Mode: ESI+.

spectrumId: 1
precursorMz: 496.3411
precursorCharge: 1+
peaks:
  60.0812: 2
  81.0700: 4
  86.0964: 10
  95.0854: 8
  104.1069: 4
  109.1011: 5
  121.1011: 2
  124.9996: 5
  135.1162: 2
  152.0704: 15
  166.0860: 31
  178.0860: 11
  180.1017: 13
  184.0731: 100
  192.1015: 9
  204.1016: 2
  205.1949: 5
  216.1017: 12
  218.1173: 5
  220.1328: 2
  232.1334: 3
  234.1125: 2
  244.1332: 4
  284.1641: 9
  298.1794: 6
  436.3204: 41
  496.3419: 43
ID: Lipid: LPC 16:0 (C24H50NO7P, [M+H]+). Elutes at 5.8 min.
Annotated peaks: 86.0964 C5H12N+; 95.0854 C7H11+; 104.1069 C5H14NO+; 109.1011 C8H13+; 124.9996 C2H6O4P+; 152.0704 C8H10NO2+; 166.0860 C9H12NO2+; 178.0860 C10H12NO2+; 180.1017 C10H14NO2+; 184.0731 C5H15NO4P+; 192.1015 C11H14NO2+; 205.1949 C15H25+; 216.1017 C13H14NO2+; 218.1173 C13H16NO2+; 496.3419 C24H51NO7P+ precursor

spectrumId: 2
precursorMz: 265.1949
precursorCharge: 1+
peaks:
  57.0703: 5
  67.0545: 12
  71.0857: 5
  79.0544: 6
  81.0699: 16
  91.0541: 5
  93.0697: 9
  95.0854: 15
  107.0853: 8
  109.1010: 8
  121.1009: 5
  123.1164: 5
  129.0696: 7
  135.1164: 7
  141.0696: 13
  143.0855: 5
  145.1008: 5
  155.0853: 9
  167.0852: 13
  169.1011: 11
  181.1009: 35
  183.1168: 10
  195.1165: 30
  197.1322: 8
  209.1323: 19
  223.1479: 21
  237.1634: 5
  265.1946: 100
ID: Ion formula C20H25+; adduct and structure open. Confidence 0.99. Elutes at 6.0 min.
Annotated peaks: 57.0703 C4H9+; 67.0545 C5H7+ loss of C15H18; 71.0857 C5H11+ loss of C15H14; 79.0544 C6H7+ loss of C14H18; 81.0699 C6H9+ loss of C14H16; 91.0541 C7H7+ loss of C13H18; 93.0697 C7H9+ loss of C13H16; 95.0854 C7H11+ loss of C13H14; 107.0853 C8H11+ loss of C12H14; 109.1010 C8H13+ loss of C12H12; 121.1009 C9H13+ loss of C11H12; 123.1164 C9H15+ loss of C11H10; 129.0696 C10H9+ loss of C10H16; 135.1164 C10H15+ loss of C10H10; 141.0696 C11H9+ loss of C9H16; 143.0855 C11H11+ loss of C9H14; 145.1008 C11H13+ loss of C9H12; 155.0853 C12H11+ loss of C8H14; 167.0852 C13H11+ loss of C7H14; 169.1011 C13H13+ loss of C7H12; 181.1009 C14H13+ loss of C6H12; 183.1168 C14H15+ loss of C6H10; 195.1165 C15H15+ loss of C5H10; 197.1322 C15H17+ loss of C5H8; 209.1323 C16H17+ loss of C4H8; 223.1479 C17H19+ loss of C3H6; 237.1634 C18H21+ loss of C2H4; 265.1946 C20H25+ precursor

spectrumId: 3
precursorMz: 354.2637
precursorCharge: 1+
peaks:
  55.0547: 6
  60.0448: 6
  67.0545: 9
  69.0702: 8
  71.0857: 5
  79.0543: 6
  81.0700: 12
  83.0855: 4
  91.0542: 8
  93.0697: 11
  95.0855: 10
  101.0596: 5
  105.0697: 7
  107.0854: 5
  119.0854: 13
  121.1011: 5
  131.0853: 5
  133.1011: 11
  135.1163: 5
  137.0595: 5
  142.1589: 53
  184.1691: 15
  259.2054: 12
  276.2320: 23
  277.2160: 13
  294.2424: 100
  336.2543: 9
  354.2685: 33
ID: Ion formula C20H36NO4+; adduct and structure open. Confidence 0.99. Elutes at 5.9 min.
Annotated peaks: 55.0547 C4H7+; 60.0448 C2H6NO+; 67.0545 C5H7+; 69.0702 C5H9+; 71.0857 C5H11+; 79.0543 C6H7+; 81.0700 C6H9+; 83.0855 C6H11+; 91.0542 C7H7+; 93.0697 C7H9+; 95.0855 C7H11+; 101.0596 C5H9O2+; 105.0697 C8H9+; 107.0854 C8H11+; 119.0854 C9H11+; 121.1011 C9H13+; 131.0853 C10H11+; 133.1011 C10H13+; 135.1163 C10H15+; 137.0595 C8H9O2+; 142.1589 C9H20N+; 184.1691 C11H22NO+ loss of C9H14O3; 259.2054 C18H27O+ loss of C2H9NO3; 276.2320 C18H30NO+ loss of C2H6O3; 277.2160 C18H29O2+ loss of C2H7NO2; 294.2424 C18H32NO2+ loss of C2H4O2

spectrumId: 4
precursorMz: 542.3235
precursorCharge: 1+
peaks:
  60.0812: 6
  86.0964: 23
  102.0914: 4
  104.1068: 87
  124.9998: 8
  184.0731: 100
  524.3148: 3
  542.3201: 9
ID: LPC 20:5, C28H48NO7P, [M+H]+; lysophosphatidylcholine by its class-specific fragments. The chain is known only by its carbons and double bonds. Elutes at 5.8 min.
Annotated peaks: 60.0812 C3H10N+; 86.0964 C5H12N+; 104.1068 C5H14NO+; 124.9998 C2H6O4P+; 184.0731 C5H15NO4P+; 542.3201 C28H49NO7P+ precursor

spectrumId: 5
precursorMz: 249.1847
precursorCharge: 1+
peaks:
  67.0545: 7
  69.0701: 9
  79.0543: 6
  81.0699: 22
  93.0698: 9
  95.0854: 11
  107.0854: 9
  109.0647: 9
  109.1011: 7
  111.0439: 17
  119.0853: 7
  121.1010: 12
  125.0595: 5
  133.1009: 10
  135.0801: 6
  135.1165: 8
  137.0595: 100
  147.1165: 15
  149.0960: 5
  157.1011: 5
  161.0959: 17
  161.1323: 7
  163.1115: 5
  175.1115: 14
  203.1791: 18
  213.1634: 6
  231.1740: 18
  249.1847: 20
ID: Ion formula C16H25O2+; adduct and structure open. Confidence 0.99. Elutes at 5.8 min.
Annotated peaks: 67.0545 C5H7+ loss of C11H18O2; 69.0701 C5H9+ loss of C11H16O2; 79.0543 C6H7+ loss of C10H18O2; 81.0699 C6H9+ loss of C10H16O2; 93.0698 C7H9+ loss of C9H16O2; 95.0854 C7H11+ loss of C9H14O2; 107.0854 C8H11+ loss of C8H14O2; 109.0647 C7H9O+ loss of C9H16O; 109.1011 C8H13+ loss of C8H12O2; 111.0439 C6H7O2+ loss of C10H18; 119.0853 C9H11+ loss of C7H14O2; 121.1010 C9H13+ loss of C7H12O2; 125.0595 C7H9O2+ loss of C9H16; 133.1009 C10H13+ loss of C6H12O2; 135.0801 C9H11O+ loss of C7H14O; 135.1165 C10H15+ loss of C6H10O2; 137.0595 C8H9O2+ loss of C8H16; 147.1165 C11H15+ loss of C5H10O2; 149.0960 C10H13O+ loss of C6H12O; 161.0959 C11H13O+ loss of C5H12O; 161.1323 C12H17+ loss of C4H8O2; 163.1115 C11H15O+ loss of C5H10O; 175.1115 C12H15O+ loss of C4H10O; 203.1791 C15H23+ loss of CH2O2; 213.1634 C16H21+ loss of 2 H2O; 231.1740 C16H23O+ loss of H2O; 249.1847 C16H25O2+ precursor

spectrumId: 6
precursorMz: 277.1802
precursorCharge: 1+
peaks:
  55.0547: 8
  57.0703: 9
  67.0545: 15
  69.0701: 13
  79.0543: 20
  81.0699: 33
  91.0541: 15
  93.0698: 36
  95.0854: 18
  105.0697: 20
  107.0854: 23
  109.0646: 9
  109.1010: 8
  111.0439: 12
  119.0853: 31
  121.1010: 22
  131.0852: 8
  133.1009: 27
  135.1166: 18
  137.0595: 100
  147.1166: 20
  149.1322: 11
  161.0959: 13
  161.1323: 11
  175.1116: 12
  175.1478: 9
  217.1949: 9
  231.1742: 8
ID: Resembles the [M+H-H2O]+ spectrum of FA 18:4;O (m/z 275.2006); the precursor differs by +O -CH2. That gives C17H25O3+. The formula is firmer than the structure. Elutes at 5.9 min.
Annotated peaks: 55.0547 C4H7+; 67.0545 C5H7+; 69.0701 C5H9+; 79.0543 C6H7+ loss of C11H18O3; 81.0699 C6H9+ loss of C11H16O3; 91.0541 C7H7+ loss of C10H18O3; 93.0698 C7H9+ loss of C10H16O3; 95.0854 C7H11+ loss of C10H14O3; 105.0697 C8H9+ loss of C9H16O3; 107.0854 C8H11+ loss of C9H14O3; 109.0646 C7H9O+ loss of C10H16O2; 109.1010 C8H13+ loss of C9H12O3; 111.0439 C6H7O2+ loss of C11H18O; 119.0853 C9H11+ loss of C8H14O3; 121.1010 C9H13+ loss of C8H12O3; 131.0852 C10H11+ loss of C7H14O3; 133.1009 C10H13+ loss of C7H12O3; 135.1166 C10H15+ loss of C7H10O3; 137.0595 C8H9O2+ loss of C9H16O; 147.1166 C11H15+ loss of C6H10O3; 161.0959 C11H13O+ loss of C6H12O2; 161.1323 C12H17+ loss of C5H8O3; 175.1116 C12H15O+ loss of C5H10O2; 231.1742 C16H23O+ loss of CH2O2

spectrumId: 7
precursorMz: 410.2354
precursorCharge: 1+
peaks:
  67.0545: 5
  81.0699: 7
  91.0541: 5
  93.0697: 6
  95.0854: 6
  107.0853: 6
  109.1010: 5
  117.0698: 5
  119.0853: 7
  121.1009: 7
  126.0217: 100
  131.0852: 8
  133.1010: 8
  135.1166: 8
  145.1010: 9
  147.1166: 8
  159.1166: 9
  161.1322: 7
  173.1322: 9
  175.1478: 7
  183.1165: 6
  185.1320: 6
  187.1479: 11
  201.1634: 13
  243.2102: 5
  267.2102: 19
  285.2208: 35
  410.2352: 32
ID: C22H35NO4S, seen as [M+H]+: FA 20:5 amide of taurine. Double-bond position and branching are not determined. Elutes at 5.8 min.
Annotated peaks: 81.0699 C6H9+; 91.0541 C7H7+; 93.0697 C7H9+; 95.0854 C7H11+; 107.0853 C8H11+; 109.1010 C8H13+; 117.0698 C9H9+; 119.0853 C9H11+; 121.1009 C9H13+; 126.0217 C2H8NO3S+; 131.0852 C10H11+; 133.1010 C10H13+; 135.1166 C10H15+; 145.1010 C11H13+; 147.1166 C11H15+; 159.1166 C12H15+; 161.1322 C12H17+; 173.1322 C13H17+; 175.1478 C13H19+; 183.1165 C14H15+; 185.1320 C14H17+; 187.1479 C14H19+; 201.1634 C15H21+; 243.2102 C18H27+ loss of C4H9NO4S; 267.2102 C20H27+ loss of C2H9NO4S; 285.2208 C20H29O+ loss of C2H7NO3S; 410.2352 C22H36NO4S+ precursor

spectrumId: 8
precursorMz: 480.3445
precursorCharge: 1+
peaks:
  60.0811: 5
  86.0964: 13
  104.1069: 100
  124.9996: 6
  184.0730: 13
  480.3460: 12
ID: Ion formula C24H51NO6P+; adduct and structure open. Likely class: Glycerophospholipids. Confidence 1.00. Elutes at 6.0 min.
Annotated peaks: 60.0811 C3H10N+; 86.0964 C5H12N+; 104.1069 C5H14NO+; 124.9996 C2H6O4P+; 184.0730 C5H15NO4P+; 480.3460 C24H51NO6P+ precursor

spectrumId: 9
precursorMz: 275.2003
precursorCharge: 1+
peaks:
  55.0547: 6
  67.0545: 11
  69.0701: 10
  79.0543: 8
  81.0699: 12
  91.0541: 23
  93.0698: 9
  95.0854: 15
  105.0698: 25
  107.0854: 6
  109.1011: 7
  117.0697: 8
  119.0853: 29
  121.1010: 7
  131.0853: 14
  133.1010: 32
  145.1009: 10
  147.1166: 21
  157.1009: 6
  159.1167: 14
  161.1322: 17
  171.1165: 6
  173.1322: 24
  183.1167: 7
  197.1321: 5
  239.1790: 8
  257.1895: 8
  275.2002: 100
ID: Ion formula C18H27O2+; adduct and structure open. Confidence 1.00. Elutes at 5.8 min.
Annotated peaks: 55.0547 C4H7+; 67.0545 C5H7+; 69.0701 C5H9+; 79.0543 C6H7+ loss of C12H20O2; 81.0699 C6H9+ loss of C12H18O2; 91.0541 C7H7+ loss of C11H20O2; 93.0698 C7H9+ loss of C11H18O2; 95.0854 C7H11+ loss of C11H16O2; 105.0698 C8H9+ loss of C10H18O2; 107.0854 C8H11+ loss of C10H16O2; 109.1011 C8H13+ loss of C10H14O2; 117.0697 C9H9+ loss of C9H18O2; 119.0853 C9H11+ loss of C9H16O2; 121.1010 C9H13+ loss of C9H14O2; 131.0853 C10H11+ loss of C8H16O2; 133.1010 C10H13+ loss of C8H14O2; 145.1009 C11H13+ loss of C7H14O2; 147.1166 C11H15+ loss of C7H12O2; 157.1009 C12H13+ loss of C6H14O2; 159.1167 C12H15+ loss of C6H12O2; 161.1322 C12H17+ loss of C6H10O2; 171.1165 C13H15+ loss of C5H12O2; 173.1322 C13H17+ loss of C5H10O2; 197.1321 C15H17+ loss of C3H10O2; 239.1790 C18H23+ loss of 2 H2O; 257.1895 C18H25O+ loss of H2O; 275.2002 C18H27O2+ precursor

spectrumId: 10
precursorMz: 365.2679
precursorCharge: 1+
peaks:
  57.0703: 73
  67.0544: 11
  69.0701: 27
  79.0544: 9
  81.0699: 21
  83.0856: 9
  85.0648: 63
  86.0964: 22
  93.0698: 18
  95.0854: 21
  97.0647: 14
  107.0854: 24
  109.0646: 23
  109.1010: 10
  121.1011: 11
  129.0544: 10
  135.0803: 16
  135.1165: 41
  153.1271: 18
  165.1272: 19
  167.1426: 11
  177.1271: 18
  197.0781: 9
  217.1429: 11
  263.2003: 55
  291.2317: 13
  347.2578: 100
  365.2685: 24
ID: The ion is best explained as C22H37O4+. Elutes at 5.8 min.
Annotated peaks: 57.0703 C4H9+; 67.0544 C5H7+; 69.0701 C5H9+; 79.0544 C6H7+; 81.0699 C6H9+; 83.0856 C6H11+; 85.0648 C5H9O+; 93.0698 C7H9+; 95.0854 C7H11+; 97.0647 C6H9O+; 107.0854 C8H11+; 109.0646 C7H9O+; 109.1010 C8H13+; 121.1011 C9H13+; 129.0544 C6H9O3+; 135.0803 C9H11O+; 135.1165 C10H15+; 153.1271 C10H17O+; 165.1272 C11H17O+; 167.1426 C11H19O+ loss of C11H18O3; 177.1271 C12H17O+ loss of C10H20O3; 217.1429 C11H21O4+ loss of C11H16; 263.2003 C17H27O2+ loss of C5H10O2; 291.2317 C19H31O2+ loss of C3H6O2; 347.2578 C22H35O3+ loss of H2O; 365.2685 C22H37O4+ precursor

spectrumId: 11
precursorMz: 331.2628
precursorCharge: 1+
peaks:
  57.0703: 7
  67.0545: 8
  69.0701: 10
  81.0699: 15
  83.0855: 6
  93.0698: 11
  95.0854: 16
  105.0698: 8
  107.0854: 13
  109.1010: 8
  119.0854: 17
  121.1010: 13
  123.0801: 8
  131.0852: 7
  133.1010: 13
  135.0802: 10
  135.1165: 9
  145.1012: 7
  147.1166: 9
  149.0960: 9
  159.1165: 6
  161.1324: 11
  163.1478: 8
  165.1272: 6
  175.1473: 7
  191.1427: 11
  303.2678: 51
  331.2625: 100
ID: Ion formula C22H35O2+; adduct and structure open. Confidence 1.00. Elutes at 6.0 min.
Annotated peaks: 57.0703 C4H9+; 67.0545 C5H7+; 69.0701 C5H9+; 81.0699 C6H9+; 83.0855 C6H11+; 93.0698 C7H9+; 95.0854 C7H11+; 105.0698 C8H9+; 107.0854 C8H11+; 109.1010 C8H13+; 119.0854 C9H11+; 121.1010 C9H13+; 123.0801 C8H11O+; 131.0852 C10H11+; 133.1010 C10H13+ loss of C12H22O2; 135.0802 C9H11O+ loss of C13H24O; 135.1165 C10H15+ loss of C12H20O2; 145.1012 C11H13+ loss of C11H22O2; 147.1166 C11H15+ loss of C11H20O2; 149.0960 C10H13O+ loss of C12H22O; 159.1165 C12H15+ loss of C10H20O2; 161.1324 C12H17+ loss of C10H18O2; 163.1478 C12H19+ loss of C10H16O2; 165.1272 C11H17O+ loss of C11H18O; 175.1473 C13H19+ loss of C9H16O2; 191.1427 C13H19O+ loss of C9H16O; 303.2678 C21H35O+ loss of CO; 331.2625 C22H35O2+ precursor

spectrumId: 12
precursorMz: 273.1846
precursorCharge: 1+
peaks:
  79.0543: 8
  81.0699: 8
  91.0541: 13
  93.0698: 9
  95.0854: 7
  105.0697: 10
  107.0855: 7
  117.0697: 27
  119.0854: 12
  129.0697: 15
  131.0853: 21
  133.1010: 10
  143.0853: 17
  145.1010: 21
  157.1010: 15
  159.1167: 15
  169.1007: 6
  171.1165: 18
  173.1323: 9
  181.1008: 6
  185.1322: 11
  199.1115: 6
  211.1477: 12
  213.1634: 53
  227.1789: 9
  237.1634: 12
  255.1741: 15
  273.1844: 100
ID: Ion formula C18H25O2+; adduct and structure open. Confidence 1.00. Elutes at 5.8 min.
Annotated peaks: 79.0543 C6H7+ loss of C12H18O2; 81.0699 C6H9+ loss of C12H16O2; 91.0541 C7H7+ loss of C11H18O2; 93.0698 C7H9+ loss of C11H16O2; 95.0854 C7H11+ loss of C11H14O2; 105.0697 C8H9+ loss of C10H16O2; 107.0855 C8H11+ loss of C10H14O2; 117.0697 C9H9+ loss of C9H16O2; 119.0854 C9H11+ loss of C9H14O2; 129.0697 C10H9+ loss of C8H16O2; 131.0853 C10H11+ loss of C8H14O2; 133.1010 C10H13+ loss of C8H12O2; 143.0853 C11H11+ loss of C7H14O2; 145.1010 C11H13+ loss of C7H12O2; 157.1010 C12H13+ loss of C6H12O2; 159.1167 C12H15+ loss of C6H10O2; 169.1007 C13H13+ loss of C5H12O2; 171.1165 C13H15+ loss of C5H10O2; 173.1323 C13H17+ loss of C5H8O2; 185.1322 C14H17+ loss of C4H8O2; 199.1115 C14H15O+ loss of C4H10O; 211.1477 C16H19+ loss of C2H6O2; 213.1634 C16H21+ loss of C2H4O2; 227.1789 C17H23+ loss of CH2O2; 237.1634 C18H21+ loss of 2 H2O; 255.1741 C18H23O+ loss of H2O; 273.1844 C18H25O2+ precursor

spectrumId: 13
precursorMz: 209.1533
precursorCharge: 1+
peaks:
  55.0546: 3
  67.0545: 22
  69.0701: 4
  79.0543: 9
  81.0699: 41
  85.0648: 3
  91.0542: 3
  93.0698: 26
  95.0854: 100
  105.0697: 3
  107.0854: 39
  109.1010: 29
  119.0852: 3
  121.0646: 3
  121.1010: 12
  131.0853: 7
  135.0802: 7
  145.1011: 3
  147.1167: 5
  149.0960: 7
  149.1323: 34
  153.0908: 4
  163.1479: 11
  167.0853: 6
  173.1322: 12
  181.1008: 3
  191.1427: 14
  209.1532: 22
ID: Ion formula C13H21O2+; adduct and structure open. Confidence 1.00. Elutes at 5.8 min.
Annotated peaks: 67.0545 C5H7+ loss of C8H14O2; 69.0701 C5H9+ loss of C8H12O2; 79.0543 C6H7+ loss of C7H14O2; 81.0699 C6H9+ loss of C7H12O2; 93.0698 C7H9+ loss of C6H12O2; 95.0854 C7H11+ loss of C6H10O2; 107.0854 C8H11+ loss of C5H10O2; 109.1010 C8H13+ loss of C5H8O2; 121.1010 C9H13+ loss of C4H8O2; 131.0853 C10H11+ loss of C3H10O2; 135.0802 C9H11O+ loss of C4H10O; 147.1167 C11H15+ loss of C2H6O2; 149.0960 C10H13O+ loss of C3H8O; 149.1323 C11H17+ loss of C2H4O2; 163.1479 C12H19+ loss of CH2O2; 173.1322 C13H17+ loss of 2 H2O; 191.1427 C13H19O+ loss of H2O; 209.1532 C13H21O2+ precursor

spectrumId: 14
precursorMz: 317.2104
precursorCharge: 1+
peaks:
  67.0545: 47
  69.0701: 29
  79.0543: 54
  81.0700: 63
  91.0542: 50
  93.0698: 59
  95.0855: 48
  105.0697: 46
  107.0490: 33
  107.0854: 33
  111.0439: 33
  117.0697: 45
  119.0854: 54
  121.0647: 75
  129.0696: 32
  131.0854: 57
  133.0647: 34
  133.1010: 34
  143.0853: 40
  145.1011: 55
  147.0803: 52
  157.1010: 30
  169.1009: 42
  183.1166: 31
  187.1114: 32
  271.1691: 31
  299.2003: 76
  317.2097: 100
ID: Ion formula C20H29O3+; adduct and structure open. Confidence 1.00. Elutes at 5.9 min.
Annotated peaks: 67.0545 C5H7+; 69.0701 C5H9+; 79.0543 C6H7+; 81.0700 C6H9+; 91.0542 C7H7+; 93.0698 C7H9+; 95.0855 C7H11+; 105.0697 C8H9+; 107.0490 C7H7O+; 107.0854 C8H11+; 111.0439 C6H7O2+; 117.0697 C9H9+; 119.0854 C9H11+ loss of C11H18O3; 121.0647 C8H9O+ loss of C12H20O2; 129.0696 C10H9+ loss of C10H20O3; 131.0854 C10H11+ loss of C10H18O3; 133.0647 C9H9O+ loss of C11H20O2; 133.1010 C10H13+ loss of C10H16O3; 143.0853 C11H11+ loss of C9H18O3; 145.1011 C11H13+ loss of C9H16O3; 147.0803 C10H11O+ loss of C10H18O2; 157.1010 C12H13+ loss of C8H16O3; 169.1009 C13H13+ loss of C7H16O3; 183.1166 C14H15+ loss of C6H14O3; 187.1114 C13H15O+ loss of C7H14O2; 271.1691 C18H23O2+ loss of C2H6O; 299.2003 C20H27O2+ loss of H2O; 317.2097 C20H29O3+ precursor

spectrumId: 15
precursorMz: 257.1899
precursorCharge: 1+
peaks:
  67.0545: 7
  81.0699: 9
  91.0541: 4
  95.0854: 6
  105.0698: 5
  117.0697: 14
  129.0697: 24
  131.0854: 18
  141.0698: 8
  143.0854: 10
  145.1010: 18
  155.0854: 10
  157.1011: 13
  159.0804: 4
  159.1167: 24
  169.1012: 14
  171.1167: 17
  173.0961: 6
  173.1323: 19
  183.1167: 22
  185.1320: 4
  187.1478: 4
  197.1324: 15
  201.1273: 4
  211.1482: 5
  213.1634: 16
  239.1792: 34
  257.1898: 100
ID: Ion formula C18H25O+; adduct and structure open. Confidence 1.00. Elutes at 5.9 min.
Annotated peaks: 67.0545 C5H7+ loss of C13H18O; 81.0699 C6H9+ loss of C12H16O; 91.0541 C7H7+ loss of C11H18O; 95.0854 C7H11+ loss of C11H14O; 105.0698 C8H9+ loss of C10H16O; 117.0697 C9H9+ loss of C9H16O; 129.0697 C10H9+ loss of C8H16O; 131.0854 C10H11+ loss of C8H14O; 141.0698 C11H9+ loss of C7H16O; 143.0854 C11H11+ loss of C7H14O; 145.1010 C11H13+ loss of C7H12O; 155.0854 C12H11+ loss of C6H14O; 157.1011 C12H13+ loss of C6H12O; 159.0804 C11H11O+ loss of C7H14; 159.1167 C12H15+ loss of C6H10O; 169.1012 C13H13+ loss of C5H12O; 171.1167 C13H15+ loss of C5H10O; 173.0961 C12H13O+ loss of C6H12; 173.1323 C13H17+ loss of C5H8O; 183.1167 C14H15+ loss of C4H10O; 185.1320 C14H17+ loss of C4H8O; 187.1478 C14H19+ loss of C4H6O; 197.1324 C15H17+ loss of C3H8O; 201.1273 C14H17O+ loss of C4H8; 211.1482 C16H19+ loss of C2H6O; 213.1634 C16H21+ loss of C2H4O; 239.1792 C18H23+ loss of H2O; 257.1898 C18H25O+ precursor

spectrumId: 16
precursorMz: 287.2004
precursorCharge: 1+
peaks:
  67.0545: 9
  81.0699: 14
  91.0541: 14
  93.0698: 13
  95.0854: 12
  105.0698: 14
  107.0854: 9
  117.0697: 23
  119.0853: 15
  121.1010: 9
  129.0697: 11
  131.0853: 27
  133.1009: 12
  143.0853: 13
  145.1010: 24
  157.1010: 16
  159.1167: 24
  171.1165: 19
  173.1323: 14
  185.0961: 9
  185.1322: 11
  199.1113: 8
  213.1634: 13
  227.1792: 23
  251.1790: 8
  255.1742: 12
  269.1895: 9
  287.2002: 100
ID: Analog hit: FA 20:5;O | [M+H-H2O]+ | delta -14.0157 | -CH2. That gives C19H27O2+. The formula is firmer than the structure. Elutes at 5.9 min.
Annotated peaks: 67.0545 C5H7+; 81.0699 C6H9+; 91.0541 C7H7+ loss of C12H20O2; 93.0698 C7H9+ loss of C12H18O2; 95.0854 C7H11+ loss of C12H16O2; 105.0698 C8H9+ loss of C11H18O2; 107.0854 C8H11+ loss of C11H16O2; 117.0697 C9H9+ loss of C10H18O2; 119.0853 C9H11+ loss of C10H16O2; 121.1010 C9H13+ loss of C10H14O2; 129.0697 C10H9+ loss of C9H18O2; 131.0853 C10H11+ loss of C9H16O2; 133.1009 C10H13+ loss of C9H14O2; 143.0853 C11H11+ loss of C8H16O2; 145.1010 C11H13+ loss of C8H14O2; 157.1010 C12H13+ loss of C7H14O2; 159.1167 C12H15+ loss of C7H12O2; 171.1165 C13H15+ loss of C6H12O2; 173.1323 C13H17+ loss of C6H10O2; 185.0961 C13H13O+ loss of C6H14O; 185.1322 C14H17+ loss of C5H10O2; 199.1113 C14H15O+ loss of C5H12O; 227.1792 C17H23+ loss of C2H4O2; 251.1790 C19H23+ loss of 2 H2O; 255.1742 C18H23O+ loss of CH4O; 269.1895 C19H25O+ loss of H2O; 287.2002 C19H27O2+ precursor

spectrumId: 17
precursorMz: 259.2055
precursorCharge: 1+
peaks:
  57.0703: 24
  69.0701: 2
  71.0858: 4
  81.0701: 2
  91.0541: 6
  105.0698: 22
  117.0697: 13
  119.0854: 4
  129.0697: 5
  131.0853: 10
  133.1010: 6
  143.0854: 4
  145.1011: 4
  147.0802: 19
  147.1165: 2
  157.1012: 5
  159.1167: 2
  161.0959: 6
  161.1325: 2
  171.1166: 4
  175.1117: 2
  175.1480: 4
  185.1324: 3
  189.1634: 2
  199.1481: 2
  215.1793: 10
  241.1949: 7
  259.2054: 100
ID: Ion formula C18H27O+; adduct and structure open. Confidence 1.00. Elutes at 5.9 min.
Annotated peaks: 57.0703 C4H9+; 69.0701 C5H9+ loss of C13H18O; 71.0858 C5H11+ loss of C13H16O; 81.0701 C6H9+ loss of C12H18O; 91.0541 C7H7+ loss of C11H20O; 105.0698 C8H9+ loss of C10H18O; 117.0697 C9H9+ loss of C9H18O; 119.0854 C9H11+ loss of C9H16O; 129.0697 C10H9+ loss of C8H18O; 131.0853 C10H11+ loss of C8H16O; 133.1010 C10H13+ loss of C8H14O; 143.0854 C11H11+ loss of C7H16O; 145.1011 C11H13+ loss of C7H14O; 147.0802 C10H11O+ loss of C8H16; 147.1165 C11H15+ loss of C7H12O; 157.1012 C12H13+ loss of C6H14O; 159.1167 C12H15+ loss of C6H12O; 161.0959 C11H13O+ loss of C7H14; 161.1325 C12H17+ loss of C6H10O; 171.1166 C13H15+ loss of C5H12O; 175.1117 C12H15O+ loss of C6H12; 175.1480 C13H19+ loss of C5H8O; 185.1324 C14H17+ loss of C4H10O; 189.1634 C14H21+ loss of C4H6O; 199.1481 C15H19+ loss of C3H8O; 215.1793 C16H23+ loss of C2H4O; 241.1949 C18H25+ loss of H2O; 259.2054 C18H27O+ precursor

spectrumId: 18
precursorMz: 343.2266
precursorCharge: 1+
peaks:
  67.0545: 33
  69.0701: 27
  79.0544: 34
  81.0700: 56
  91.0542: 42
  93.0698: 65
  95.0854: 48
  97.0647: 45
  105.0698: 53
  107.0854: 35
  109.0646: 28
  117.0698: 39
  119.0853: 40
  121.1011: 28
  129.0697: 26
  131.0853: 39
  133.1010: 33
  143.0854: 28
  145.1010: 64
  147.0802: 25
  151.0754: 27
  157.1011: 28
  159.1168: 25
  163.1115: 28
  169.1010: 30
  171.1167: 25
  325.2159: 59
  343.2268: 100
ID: Ion formula C22H31O3+; adduct and structure open. Confidence 1.00. Elutes at 5.9 min.
Annotated peaks: 67.0545 C5H7+; 69.0701 C5H9+; 79.0544 C6H7+; 81.0700 C6H9+; 91.0542 C7H7+; 93.0698 C7H9+; 95.0854 C7H11+; 97.0647 C6H9O+; 105.0698 C8H9+; 107.0854 C8H11+; 109.0646 C7H9O+; 117.0698 C9H9+; 119.0853 C9H11+; 121.1011 C9H13+; 129.0697 C10H9+; 131.0853 C10H11+; 133.1010 C10H13+; 143.0854 C11H11+; 145.1010 C11H13+ loss of C11H18O3; 147.0802 C10H11O+ loss of C12H20O2; 151.0754 C9H11O2+ loss of C13H20O; 157.1011 C12H13+ loss of C10H18O3; 159.1168 C12H15+ loss of C10H16O3; 163.1115 C11H15O+ loss of C11H16O2; 169.1010 C13H13+ loss of C9H18O3; 171.1167 C13H15+ loss of C9H16O3; 325.2159 C22H29O2+ loss of H2O; 343.2268 C22H31O3+ precursor

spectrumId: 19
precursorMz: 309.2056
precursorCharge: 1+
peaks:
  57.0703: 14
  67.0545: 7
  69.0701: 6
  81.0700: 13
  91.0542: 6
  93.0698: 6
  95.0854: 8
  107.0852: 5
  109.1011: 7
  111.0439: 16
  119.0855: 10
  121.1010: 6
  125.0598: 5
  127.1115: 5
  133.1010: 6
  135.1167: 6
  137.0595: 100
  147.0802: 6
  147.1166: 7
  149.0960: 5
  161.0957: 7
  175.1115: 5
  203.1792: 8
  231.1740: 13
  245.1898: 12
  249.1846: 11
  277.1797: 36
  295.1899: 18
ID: Ion formula C18H29O4+; adduct and structure open. Confidence 0.98. Elutes at 6.0 min.
Annotated peaks: 57.0703 C4H9+; 67.0545 C5H7+; 69.0701 C5H9+; 81.0700 C6H9+; 91.0542 C7H7+; 93.0698 C7H9+; 95.0854 C7H11+; 107.0852 C8H11+; 109.1011 C8H13+; 111.0439 C6H7O2+ loss of C12H22O2; 119.0855 C9H11+ loss of C9H18O4; 121.1010 C9H13+ loss of C9H16O4; 125.0598 C7H9O2+ loss of C11H20O2; 127.1115 C8H15O+ loss of C10H14O3; 133.1010 C10H13+ loss of C8H16O4; 135.1167 C10H15+ loss of C8H14O4; 137.0595 C8H9O2+ loss of C10H20O2; 147.0802 C10H11O+ loss of C8H18O3; 147.1166 C11H15+ loss of C7H14O4; 149.0960 C10H13O+ loss of C8H16O3; 161.0957 C11H13O+ loss of C7H16O3; 175.1115 C12H15O+ loss of C6H14O3; 203.1792 C15H23+ loss of C3H6O4; 231.1740 C16H23O+ loss of C2H6O3; 245.1898 C17H25O+ loss of CH2O2 + H2O; 249.1846 C16H25O2+ loss of C2H4O2; 277.1797 C17H25O3+ loss of CH4O; 295.1899 C17H27O4+ loss of CH2

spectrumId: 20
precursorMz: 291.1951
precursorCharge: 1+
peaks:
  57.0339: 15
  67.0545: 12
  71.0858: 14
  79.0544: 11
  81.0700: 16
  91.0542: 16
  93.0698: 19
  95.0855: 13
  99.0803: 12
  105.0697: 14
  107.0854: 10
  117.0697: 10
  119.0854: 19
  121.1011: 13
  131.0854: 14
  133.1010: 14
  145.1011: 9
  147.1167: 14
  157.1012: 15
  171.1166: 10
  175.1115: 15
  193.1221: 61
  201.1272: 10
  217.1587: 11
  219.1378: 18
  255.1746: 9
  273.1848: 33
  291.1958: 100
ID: Ion formula C18H27O3+; adduct and structure open. Confidence 1.00. Elutes at 5.9 min.
Annotated peaks: 57.0339 C3H5O+; 67.0545 C5H7+; 71.0858 C5H11+; 79.0544 C6H7+; 81.0700 C6H9+; 91.0542 C7H7+; 93.0698 C7H9+ loss of C11H18O3; 95.0855 C7H11+ loss of C11H16O3; 99.0803 C6H11O+ loss of C12H16O2; 105.0697 C8H9+ loss of C10H18O3; 107.0854 C8H11+ loss of C10H16O3; 117.0697 C9H9+ loss of C9H18O3; 119.0854 C9H11+ loss of C9H16O3; 121.1011 C9H13+ loss of C9H14O3; 131.0854 C10H11+ loss of C8H16O3; 133.1010 C10H13+ loss of C8H14O3; 145.1011 C11H13+ loss of C7H14O3; 147.1167 C11H15+ loss of C7H12O3; 157.1012 C12H13+ loss of C6H14O3; 171.1166 C13H15+ loss of C5H12O3; 175.1115 C12H15O+ loss of C6H12O2; 193.1221 C12H17O2+ loss of C6H10O; 201.1272 C14H17O+ loss of C4H10O2; 217.1587 C15H21O+ loss of C3H6O2; 219.1378 C14H19O2+ loss of C4H8O; 255.1746 C18H23O+ loss of 2 H2O; 273.1848 C18H25O2+ loss of H2O; 291.1958 C18H27O3+ precursor

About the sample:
Source given for the study: environmental samples
Acquired on: Q Exactive
Run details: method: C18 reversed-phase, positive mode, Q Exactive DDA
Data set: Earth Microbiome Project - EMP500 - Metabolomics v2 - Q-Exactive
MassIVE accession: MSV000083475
